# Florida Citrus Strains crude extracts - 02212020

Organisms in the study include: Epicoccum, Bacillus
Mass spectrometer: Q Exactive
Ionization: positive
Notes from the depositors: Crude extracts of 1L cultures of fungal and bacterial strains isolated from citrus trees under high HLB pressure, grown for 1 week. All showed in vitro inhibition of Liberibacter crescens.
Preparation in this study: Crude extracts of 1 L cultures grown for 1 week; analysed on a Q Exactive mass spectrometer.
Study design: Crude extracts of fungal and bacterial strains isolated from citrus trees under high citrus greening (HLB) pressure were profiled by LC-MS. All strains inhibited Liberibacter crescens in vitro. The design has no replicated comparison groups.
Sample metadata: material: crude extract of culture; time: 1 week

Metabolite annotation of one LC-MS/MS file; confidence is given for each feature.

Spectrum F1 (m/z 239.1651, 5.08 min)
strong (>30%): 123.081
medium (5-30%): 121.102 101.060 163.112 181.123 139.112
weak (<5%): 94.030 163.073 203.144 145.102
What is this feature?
Ion formula C14H23O3+; adduct and structure open.
Assigned peaks: 181.123: C11H17O2+ (loss of C3H6O); 163.112: C11H15O+ (loss of C3H8O2); 139.112: C9H15O+; 123.081: C8H11O+; 121.102: C9H13+; 101.060: C5H9O2+

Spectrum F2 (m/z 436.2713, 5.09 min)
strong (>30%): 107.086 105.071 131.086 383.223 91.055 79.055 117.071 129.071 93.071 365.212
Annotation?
C24H38NO6+; most likely C24H34O6 as [M+NH4]+. No structure assigned.
Assigned peaks: 383.223: C24H31O4+ (loss of 2 H2O + NH3); 365.212: C24H29O3+ (loss of H9NO3); 131.086: C10H11+; 129.071: C10H9+; 117.071: C9H9+; 107.086: C8H11+; 105.071: C8H9+; 93.071: C7H9+; 91.055: C7H7+; 79.055: C6H7+
Possible structures for C24H34O6 [M+NH4]+ (probability): Bamemacrolactin E, CC1CCCC=CC=CC(O)CC(O)C(O)C=CC=CC(O)CC=CC=CC(=O)O1 17%; Macrolactin X, CC1CCCC(O)C=CC2OC2CC(O)CC=CC=CC(O)CC=CC=CC(=O)O1 4%; not listed 79%

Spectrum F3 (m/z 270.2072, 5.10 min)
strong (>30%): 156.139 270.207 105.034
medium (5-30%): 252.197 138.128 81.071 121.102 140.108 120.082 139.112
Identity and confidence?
C15H28NO3+; most likely C15H27NO3 as [M+H]+. No structure assigned.
Assigned peaks: 270.207: precursor; 252.197: C15H26NO2+ (loss of H2O); 156.139: C9H18NO+; 140.108: C8H14NO+; 139.112: C9H15O+; 138.128: C9H16N+; 121.102: C9H13+; 120.082: C8H10N+; 105.034: C7H5O+; 81.071: C6H9+

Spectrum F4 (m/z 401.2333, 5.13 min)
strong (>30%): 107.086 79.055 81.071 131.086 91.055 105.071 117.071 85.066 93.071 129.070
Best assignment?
C24H33O5+; most likely C24H32O5 as [M+H]+. No structure assigned.
Assigned peaks: 131.086: C10H11+; 129.070: C10H9+; 117.071: C9H9+; 107.086: C8H11+; 105.071: C8H9+; 93.071: C7H9+; 91.055: C7H7+; 85.066: C5H9O+; 81.071: C6H9+; 79.055: C6H7+

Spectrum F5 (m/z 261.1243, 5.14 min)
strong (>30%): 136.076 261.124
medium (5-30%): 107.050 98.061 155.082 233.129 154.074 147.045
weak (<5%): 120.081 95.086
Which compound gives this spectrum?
C14H16N2O3, [M+H]+: cyclo(tyrosyl-prolyl) or an isomer (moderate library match). O=C1C(Cc2ccc(O)cc2)N=C(O)C2CCCN12. Compound class: Organic acids and derivatives / Carboxylic acids and derivatives.
Assigned peaks: 261.124: precursor; 233.129: C13H17N2O2+ (loss of CO); 155.082: C7H11N2O2+; 147.045: C9H7O2+; 136.076: C8H10NO+; 107.050: C7H7O+; 98.061: C5H8NO+

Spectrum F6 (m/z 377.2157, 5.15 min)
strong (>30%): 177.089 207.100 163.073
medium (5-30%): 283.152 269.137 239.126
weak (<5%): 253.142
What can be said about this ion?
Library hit: COCN(CO)c1nc(N(COC)COC)nc(N(COC)COC)n1; C14H28N6O6; [M+H]+.
Assigned peaks: 283.152: C11H19N6O3+ (loss of C3H10O3); 253.142: C9H21N2O6+; 239.126: C8H19N2O6+; 207.100: C8H11N6O+; 177.089: C7H9N6+; 163.073: C6H7N6+

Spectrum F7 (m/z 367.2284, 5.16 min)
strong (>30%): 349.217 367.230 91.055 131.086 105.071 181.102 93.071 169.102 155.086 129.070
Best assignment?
Ion formula C24H31O3+; adduct and structure open.
Assigned peaks: 367.230: precursor; 349.217: C24H29O2+ (loss of H2O); 181.102: C14H13+; 169.102: C13H13+; 155.086: C12H11+; 131.086: C10H11+; 129.070: C10H9+; 105.071: C8H9+; 93.071: C7H9+; 91.055: C7H7+

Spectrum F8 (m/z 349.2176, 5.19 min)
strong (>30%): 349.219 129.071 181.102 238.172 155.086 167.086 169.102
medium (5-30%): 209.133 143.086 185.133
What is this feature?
Ion formula C24H29O2+; adduct and structure open. Co-elutes with F7, which gives this ion as a fragment: possibly formed in the source.
Assigned peaks: 349.219: precursor; 238.172: C18H22+•; 209.133: C16H17+; 185.133: C14H17+; 181.102: C14H13+; 169.102: C13H13+; 167.086: C13H11+; 155.086: C12H11+; 143.086: C11H11+; 129.071: C10H9+

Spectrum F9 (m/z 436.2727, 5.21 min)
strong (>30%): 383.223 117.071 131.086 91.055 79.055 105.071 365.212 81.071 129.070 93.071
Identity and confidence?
C24H38NO6+; most likely C24H34O6 as [M+NH4]+. No structure assigned.
Assigned peaks: 383.223: C24H31O4+ (loss of 2 H2O + NH3); 365.212: C24H29O3+ (loss of H9NO3); 131.086: C10H11+; 129.070: C10H9+; 117.071: C9H9+; 105.071: C8H9+; 93.071: C7H9+; 91.055: C7H7+; 81.071: C6H9+; 79.055: C6H7+
Possible structures for C24H34O6 [M+NH4]+ (probability): Bamemacrolactin E, CC1CCCC=CC=CC(O)CC(O)C(O)C=CC=CC(O)CC=CC=CC(=O)O1 17%; Macrolactin X, CC1CCCC(O)C=CC2OC2CC(O)CC=CC=CC(O)CC=CC=CC(=O)O1 4%; not listed 79%

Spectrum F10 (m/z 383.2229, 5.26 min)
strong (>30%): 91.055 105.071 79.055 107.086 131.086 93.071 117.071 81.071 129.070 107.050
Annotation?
Level 3: related to the [M+H]+ ion of Bufarenogin, CC12CCC(O)CC1CCC1C2C(=O)C(O)C2(C)C(c3ccc(=O)oc3)CCC12O, with -H2O2 (-34.0055 Da). So [M+H]+ of C24H30O4. The link is tentative. Possibly an in-source product of F9.
Assigned peaks: 131.086: C10H11+; 129.070: C10H9+; 117.071: C9H9+; 107.086: C8H11+; 107.050: C7H7O+; 105.071: C8H9+; 93.071: C7H9+; 91.055: C7H7+; 81.071: C6H9+; 79.055: C6H7+

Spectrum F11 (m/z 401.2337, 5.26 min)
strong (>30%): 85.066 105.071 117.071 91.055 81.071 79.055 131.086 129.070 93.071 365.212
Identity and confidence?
Ion formula C24H33O5+; adduct and structure open.
Assigned peaks: 365.212: C24H29O3+ (loss of 2 H2O); 131.086: C10H11+; 129.070: C10H9+; 117.071: C9H9+; 105.071: C8H9+; 93.071: C7H9+; 91.055: C7H7+; 85.066: C5H9O+; 81.071: C6H9+; 79.055: C6H7+

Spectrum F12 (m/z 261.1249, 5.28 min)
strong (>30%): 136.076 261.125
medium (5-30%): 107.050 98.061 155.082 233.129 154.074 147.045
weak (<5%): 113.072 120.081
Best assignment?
cyclo(tyrosyl-prolyl), C14H16N2O3, [M+H]+, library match (level 2). SMILES O=C1C(Cc2ccc(O)cc2)N=C(O)C2CCCN12.
Assigned peaks: 261.125: precursor; 233.129: C13H17N2O2+ (loss of CO); 155.082: C7H11N2O2+ (piece *C1N=C(O)C2CCCN2C1=O); 147.045: C9H7O2+; 136.076: C8H10NO+ tyrosine immonium; 113.072: C5H9N2O+; 107.050: C7H7O+ hydroxybenzyl; 98.061: C5H8NO+

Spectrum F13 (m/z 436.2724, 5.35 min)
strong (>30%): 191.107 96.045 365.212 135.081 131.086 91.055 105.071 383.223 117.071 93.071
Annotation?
Best ion formula, uncertain: C24H38NO6+.
Assigned peaks: 383.223: C24H31O4+ (loss of 2 H2O + NH3); 365.212: C24H29O3+ (loss of H9NO3); 191.107: C12H15O2+; 135.081: C9H11O+; 131.086: C10H11+; 117.071: C9H9+; 105.071: C8H9+; 96.045: C5H6NO+; 93.071: C7H9+; 91.055: C7H7+

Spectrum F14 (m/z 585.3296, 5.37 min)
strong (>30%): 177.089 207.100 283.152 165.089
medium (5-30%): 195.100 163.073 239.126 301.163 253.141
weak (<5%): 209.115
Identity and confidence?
No annotation.

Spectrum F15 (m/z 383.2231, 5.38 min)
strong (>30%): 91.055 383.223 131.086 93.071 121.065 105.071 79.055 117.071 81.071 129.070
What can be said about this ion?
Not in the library, but it fragments like Bufarenogin (CC12CCC(O)CC1CCC1C2C(=O)C(O)C2(C)C(c3ccc(=O)oc3)CCC12O) offset by -34.0055 = -H2O2. So [M+H]+ of C24H30O4. Treat the relationship as a lead only.
Assigned peaks: 383.223: precursor; 131.086: C10H11+; 129.070: C10H9+; 121.065: C8H9O+; 117.071: C9H9+; 105.071: C8H9+; 93.071: C7H9+; 91.055: C7H7+; 81.071: C6H9+; 79.055: C6H7+

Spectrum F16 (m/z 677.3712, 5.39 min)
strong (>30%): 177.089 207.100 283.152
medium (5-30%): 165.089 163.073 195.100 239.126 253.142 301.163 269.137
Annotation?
Unknown.

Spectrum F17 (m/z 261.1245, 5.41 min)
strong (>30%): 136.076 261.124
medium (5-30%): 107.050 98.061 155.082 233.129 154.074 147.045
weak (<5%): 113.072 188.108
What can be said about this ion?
Putatively cyclo(tyrosyl-prolyl) (C14H16N2O3, [M+H]+): O=C1C(Cc2ccc(O)cc2)N=C(O)C2CCCN12.
Assigned peaks: 261.124: precursor; 233.129: C13H17N2O2+ (loss of CO); 188.108: C12H14NO+ (loss of C2H3NO2); 155.082: C7H11N2O2+ (piece *C1N=C(O)C2CCCN2C1=O); 147.045: C9H7O2+; 136.076: C8H10NO+ tyrosine immonium; 113.072: C5H9N2O+; 107.050: C7H7O+ hydroxybenzyl; 98.061: C5H8NO+

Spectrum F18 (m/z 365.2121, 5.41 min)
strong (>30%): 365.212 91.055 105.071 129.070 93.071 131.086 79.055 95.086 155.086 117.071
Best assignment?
Ion formula C24H29O3+; adduct and structure open. May be an in-source fragment.
Assigned peaks: 365.212: precursor; 155.086: C12H11+; 131.086: C10H11+; 129.070: C10H9+; 117.071: C9H9+; 105.071: C8H9+; 95.086: C7H11+; 93.071: C7H9+; 91.055: C7H7+; 79.055: C6H7+

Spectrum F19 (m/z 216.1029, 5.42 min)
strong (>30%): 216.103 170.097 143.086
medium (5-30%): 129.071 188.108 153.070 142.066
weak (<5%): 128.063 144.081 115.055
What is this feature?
C13H14NO2+; most likely C13H13NO2 as [M+H]+. No structure assigned.
Assigned peaks: 216.103: precursor; 188.108: C12H14NO+ (loss of CO); 170.097: C12H12N+ (loss of CH2O2); 153.070: C12H9+ (loss of CH5NO2); 144.081: C10H10N+ (loss of C3H4O2); 143.086: C11H11+ (loss of C2H3NO2); 142.066: C10H8N+ (loss of C3H6O2); 129.071: C10H9+ (loss of C3H5NO2)

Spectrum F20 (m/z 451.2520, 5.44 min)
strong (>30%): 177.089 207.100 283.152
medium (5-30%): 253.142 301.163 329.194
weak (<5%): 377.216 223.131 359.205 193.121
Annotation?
Unassigned.

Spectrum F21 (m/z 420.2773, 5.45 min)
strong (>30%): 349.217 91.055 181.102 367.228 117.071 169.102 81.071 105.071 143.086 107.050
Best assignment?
Ion formula C24H38NO5+; adduct and structure open.
Assigned peaks: 367.228: C24H31O3+ (loss of 2 H2O + NH3); 349.217: C24H29O2+ (loss of H9NO3); 181.102: C14H13+; 169.102: C13H13+; 143.086: C11H11+; 117.071: C9H9+; 107.050: C7H7O+; 105.071: C8H9+; 91.055: C7H7+; 81.071: C6H9+

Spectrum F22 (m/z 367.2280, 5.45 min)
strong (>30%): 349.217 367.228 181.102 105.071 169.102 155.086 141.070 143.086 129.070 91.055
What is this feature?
Ion formula C24H31O3+; adduct and structure open. Co-elutes with F21, which gives this ion as a fragment: possibly formed in the source.
Assigned peaks: 367.228: precursor; 349.217: C24H29O2+ (loss of H2O); 181.102: C14H13+; 169.102: C13H13+; 155.086: C12H11+; 143.086: C11H11+; 141.070: C11H9+; 129.070: C10H9+; 105.071: C8H9+; 91.055: C7H7+

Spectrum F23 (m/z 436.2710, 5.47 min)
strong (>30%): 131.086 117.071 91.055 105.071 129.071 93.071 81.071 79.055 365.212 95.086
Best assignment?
C24H38NO6+; most likely C24H34O6 as [M+NH4]+. No structure assigned.
Assigned peaks: 365.212: C24H29O3+ (loss of H9NO3); 131.086: C10H11+; 129.071: C10H9+; 117.071: C9H9+; 105.071: C8H9+; 95.086: C7H11+; 93.071: C7H9+; 91.055: C7H7+; 81.071: C6H9+; 79.055: C6H7+
Possible structures for C24H34O6 [M+NH4]+ (probability): Bamemacrolactin E, CC1CCCC=CC=CC(O)CC(O)C(O)C=CC=CC(O)CC=CC=CC(=O)O1 17%; Macrolactin X, CC1CCCC(O)C=CC2OC2CC(O)CC=CC=CC(O)CC=CC=CC(=O)O1 4%; not listed 79%

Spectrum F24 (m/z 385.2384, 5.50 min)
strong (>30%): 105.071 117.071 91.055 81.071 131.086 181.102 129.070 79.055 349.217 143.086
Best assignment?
Ion formula C24H33O4+; adduct and structure open.
Assigned peaks: 349.217: C24H29O2+ (loss of 2 H2O); 181.102: C14H13+; 143.086: C11H11+; 131.086: C10H11+; 129.070: C10H9+; 117.071: C9H9+; 105.071: C8H9+; 91.055: C7H7+; 81.071: C6H9+; 79.055: C6H7+

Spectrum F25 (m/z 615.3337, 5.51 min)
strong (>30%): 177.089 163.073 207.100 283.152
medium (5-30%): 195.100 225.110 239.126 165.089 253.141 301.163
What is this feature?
No annotation.

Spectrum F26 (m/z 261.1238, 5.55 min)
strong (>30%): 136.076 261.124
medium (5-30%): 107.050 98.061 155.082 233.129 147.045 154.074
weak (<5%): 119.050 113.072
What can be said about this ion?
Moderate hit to cyclo(tyrosyl-prolyl), O=C1C(Cc2ccc(O)cc2)N=C(O)C2CCCN12; C14H16N2O3 as [M+H]+. The formula is firmer than the structure. Class: Carboxylic acids and derivatives.
Assigned peaks: 261.124: precursor; 233.129: C13H17N2O2+ (loss of CO); 155.082: C7H11N2O2+; 147.045: C9H7O2+; 136.076: C8H10NO+; 119.050: C8H7O+; 113.072: C5H9N2O+; 107.050: C7H7O+; 98.061: C5H8NO+

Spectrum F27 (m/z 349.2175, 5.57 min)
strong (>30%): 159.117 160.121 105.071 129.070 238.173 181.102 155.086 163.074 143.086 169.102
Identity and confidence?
Ion formula C24H29O2+; adduct and structure open.
Assigned peaks: 238.173: C18H22+•; 181.102: C14H13+; 169.102: C13H13+; 159.117: C12H15+; 155.086: C12H11+; 143.086: C11H11+; 129.070: C10H9+; 105.071: C8H9+

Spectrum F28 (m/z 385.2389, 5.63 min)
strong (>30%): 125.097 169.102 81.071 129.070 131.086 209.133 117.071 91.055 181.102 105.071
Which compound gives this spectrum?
Ion formula C24H33O4+; adduct and structure open.
Assigned peaks: 209.133: C16H17+; 181.102: C14H13+; 169.102: C13H13+; 131.086: C10H11+; 129.070: C10H9+; 125.097: C8H13O+; 117.071: C9H9+; 105.071: C8H9+; 91.055: C7H7+; 81.071: C6H9+

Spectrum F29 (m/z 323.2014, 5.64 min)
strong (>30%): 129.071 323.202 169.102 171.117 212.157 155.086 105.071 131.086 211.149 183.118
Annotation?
Ion formula C22H27O2+; adduct and structure open.
Assigned peaks: 323.202: precursor; 212.157: C16H20+•; 211.149: C16H19+; 183.118: C14H15+; 171.117: C13H15+; 169.102: C13H13+; 155.086: C12H11+; 131.086: C10H11+; 129.071: C10H9+; 105.071: C8H9+

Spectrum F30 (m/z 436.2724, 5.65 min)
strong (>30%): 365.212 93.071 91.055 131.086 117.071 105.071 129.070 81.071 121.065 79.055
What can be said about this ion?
C24H38NO6+; most likely C24H34O6 as [M+NH4]+. No structure assigned.
Assigned peaks: 365.212: C24H29O3+ (loss of H9NO3); 131.086: C10H11+; 129.070: C10H9+; 121.065: C8H9O+; 117.071: C9H9+; 105.071: C8H9+; 93.071: C7H9+; 91.055: C7H7+; 81.071: C6H9+; 79.055: C6H7+
Possible structures for C24H34O6 [M+NH4]+ (probability): Bamemacrolactin E, CC1CCCC=CC=CC(O)CC(O)C(O)C=CC=CC(O)CC=CC=CC(=O)O1 17%; Macrolactin X, CC1CCCC(O)C=CC2OC2CC(O)CC=CC=CC(O)CC=CC=CC(=O)O1 4%; not listed 79%

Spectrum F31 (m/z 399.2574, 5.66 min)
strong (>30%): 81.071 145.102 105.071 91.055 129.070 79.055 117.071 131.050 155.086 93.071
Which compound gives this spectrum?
Formula only (level 4): ion C22H39O4S+; adduct uncertain.
Assigned peaks: 155.086: C12H11+; 145.102: C11H13+; 131.050: C9H7O+; 129.070: C10H9+; 117.071: C9H9+; 105.071: C8H9+; 93.071: C7H9+; 91.055: C7H7+; 81.071: C6H9+; 79.055: C6H7+

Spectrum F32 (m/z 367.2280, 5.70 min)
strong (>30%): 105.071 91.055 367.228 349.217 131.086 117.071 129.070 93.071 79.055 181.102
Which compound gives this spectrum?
Ion formula C24H31O3+; adduct and structure open.
Assigned peaks: 367.228: precursor; 349.217: C24H29O2+ (loss of H2O); 181.102: C14H13+; 131.086: C10H11+; 129.070: C10H9+; 117.071: C9H9+; 105.071: C8H9+; 93.071: C7H9+; 91.055: C7H7+; 79.055: C6H7+

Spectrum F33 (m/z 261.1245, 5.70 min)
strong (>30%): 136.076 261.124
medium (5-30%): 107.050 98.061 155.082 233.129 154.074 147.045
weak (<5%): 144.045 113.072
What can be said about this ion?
C14H16N2O3, [M+H]+: cyclo(tyrosyl-prolyl) or an isomer (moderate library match). O=C1C(Cc2ccc(O)cc2)N=C(O)C2CCCN12. (Organic acids and derivatives > Carboxylic acids and derivatives).
Assigned peaks: 261.124: precursor; 233.129: C13H17N2O2+ (loss of CO); 155.082: C7H11N2O2+; 147.045: C9H7O2+; 136.076: C8H10NO+; 113.072: C5H9N2O+; 107.050: C7H7O+; 98.061: C5H8NO+

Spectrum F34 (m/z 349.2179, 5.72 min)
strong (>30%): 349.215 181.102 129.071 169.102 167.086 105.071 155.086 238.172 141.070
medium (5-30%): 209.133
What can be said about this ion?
No confident match or formula.

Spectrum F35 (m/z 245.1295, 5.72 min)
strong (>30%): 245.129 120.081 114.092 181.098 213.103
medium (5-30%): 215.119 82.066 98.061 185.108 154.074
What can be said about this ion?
Ion formula C14H17N2O2+; adduct and structure open. Class: Carboxylic acids and derivatives.
Assigned peaks: 245.129: precursor; 215.119: C13H15N2O+ (loss of CH2O); 213.103: C13H13N2O+ (loss of CH4O); 185.108: C12H13N2+ (loss of C2H4O2); 181.098: C9H13N2O2+ (loss of C5H4); 154.074: C7H10N2O2+•; 120.081: C8H10N+; 114.092: C6H12NO+; 98.061: C5H8NO+; 82.066: C5H8N+

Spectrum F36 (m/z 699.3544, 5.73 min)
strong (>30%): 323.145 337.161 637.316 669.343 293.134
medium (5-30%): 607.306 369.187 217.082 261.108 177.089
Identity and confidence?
Unknown.

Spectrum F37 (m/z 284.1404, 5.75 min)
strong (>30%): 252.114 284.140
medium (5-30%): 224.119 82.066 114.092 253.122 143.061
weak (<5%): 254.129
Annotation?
C16H18N3O2+; most likely C16H17N3O2 as [M+H]+. No structure assigned.
Assigned peaks: 284.140: precursor; 252.114: C15H14N3O+ (loss of CH4O); 224.119: C14H14N3+ (loss of C2H4O2); 143.061: C9H7N2+; 114.092: C6H12NO+; 82.066: C5H8N+

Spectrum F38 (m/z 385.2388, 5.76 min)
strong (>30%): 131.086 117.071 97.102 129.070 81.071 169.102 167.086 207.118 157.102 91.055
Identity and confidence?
Ion formula C24H33O4+; adduct and structure open.
Assigned peaks: 207.118: C16H15+; 169.102: C13H13+; 167.086: C13H11+; 157.102: C12H13+; 131.086: C10H11+; 129.070: C10H9+; 117.071: C9H9+; 97.102: C7H13+; 91.055: C7H7+; 81.071: C6H9+
